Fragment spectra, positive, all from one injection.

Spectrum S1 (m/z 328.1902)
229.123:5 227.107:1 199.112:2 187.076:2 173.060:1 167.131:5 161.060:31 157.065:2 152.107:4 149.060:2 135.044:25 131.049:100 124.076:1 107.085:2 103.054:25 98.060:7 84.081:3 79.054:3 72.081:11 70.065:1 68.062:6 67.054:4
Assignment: Ion formula C20H26NO3+; adduct and structure open. Likely class: Benzodioxoles. RT 11.0 min.
Peak formulas, by exact mass: 229.123: C15H17O2+; 161.060: C10H9O2+; 135.044: C8H7O2+; 131.049: C9H7O+; 103.054: C8H7+; 98.060: C5H8NO+; 72.081: C4H10N+

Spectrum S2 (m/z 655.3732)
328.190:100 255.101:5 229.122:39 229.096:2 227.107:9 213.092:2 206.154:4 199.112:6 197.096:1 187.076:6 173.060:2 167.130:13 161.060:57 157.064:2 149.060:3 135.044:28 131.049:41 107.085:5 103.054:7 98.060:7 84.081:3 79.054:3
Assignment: Ion formula C40H51N2O6+; adduct and structure open. Likely class: Benzodioxoles. RT 11.0 min.
Peak formulas, by exact mass: 328.190: C20H26NO3+; 255.101: C16H15O3+; 229.122: C15H17O2+; 227.107: C15H15O2+; 206.154: C13H20NO+; 199.112: C14H15O+; 187.076: C12H11O2+; 161.060: C10H9O2+; 135.044: C8H7O2+; 131.049: C9H7O+; 107.085: C8H11+; 103.054: C8H7+; 98.060: C5H8NO+

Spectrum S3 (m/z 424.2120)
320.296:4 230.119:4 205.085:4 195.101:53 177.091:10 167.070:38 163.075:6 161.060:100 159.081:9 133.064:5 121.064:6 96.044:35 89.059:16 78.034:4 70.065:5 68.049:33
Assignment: Best ion formula, uncertain: C25H30NO5+. RT 11.0 min.
Peak formulas, by exact mass: 195.101: C11H15O3+; 177.091: C11H13O2+; 167.070: C9H11O3+; 163.075: C10H11O2+; 161.060: C10H9O2+; 159.081: C11H11O+; 133.064: C9H9O+; 121.064: C8H9O+; 96.044: C5H6NO+; 78.034: C5H4N+; 70.065: C4H8N+; 68.049: C4H6N+

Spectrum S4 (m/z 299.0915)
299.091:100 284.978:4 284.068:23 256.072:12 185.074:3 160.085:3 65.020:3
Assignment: C17H15O5+; most likely C17H14O5 as [M+H]+. No structure assigned. Likely class: Flavonoids. RT 11.0 min.
Structure candidates for C17H14O5 [M+H]+, most likely first: 18% Apigenin dimethyl ether, COc1ccc(-c2cc(=O)c3c(O)cc(OC)cc3o2)cc1; 82% something else
Peak formulas, by exact mass: 299.091: C17H15O5+ (precursor); 284.068: C16H12O5+•; 256.072: C15H12O4+•

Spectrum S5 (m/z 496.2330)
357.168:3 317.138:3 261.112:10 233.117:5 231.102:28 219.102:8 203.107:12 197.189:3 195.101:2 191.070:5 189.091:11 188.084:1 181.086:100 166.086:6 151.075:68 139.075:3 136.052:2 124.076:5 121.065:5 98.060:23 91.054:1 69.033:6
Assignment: Best ion formula, uncertain: C28H34NO7+. RT 11.1 min.
Peak formulas, by exact mass: 261.112: C15H17O4+; 233.117: C14H17O3+; 231.102: C14H15O3+; 219.102: C13H15O3+; 203.107: C13H15O2+; 191.070: C11H11O3+; 189.091: C12H13O2+; 181.086: C10H13O3+; 166.086: C9H12NO2+; 151.075: C9H11O2+; 124.076: C7H10NO+; 121.065: C8H9O+; 98.060: C5H8NO+; 69.033: C4H5O+

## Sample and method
Sample origin: Piper
Mass spectrometer: Orbitrap ID-X
Study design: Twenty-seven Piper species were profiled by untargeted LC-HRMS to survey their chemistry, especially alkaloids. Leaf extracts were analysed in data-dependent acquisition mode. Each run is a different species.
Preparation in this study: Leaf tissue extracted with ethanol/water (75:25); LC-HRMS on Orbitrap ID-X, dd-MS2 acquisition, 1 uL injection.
Extract: ethanol/water 75:25
Material: leaf
Method: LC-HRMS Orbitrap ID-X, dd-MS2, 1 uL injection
Dataset: Piper Plants LC-HRMS Screening
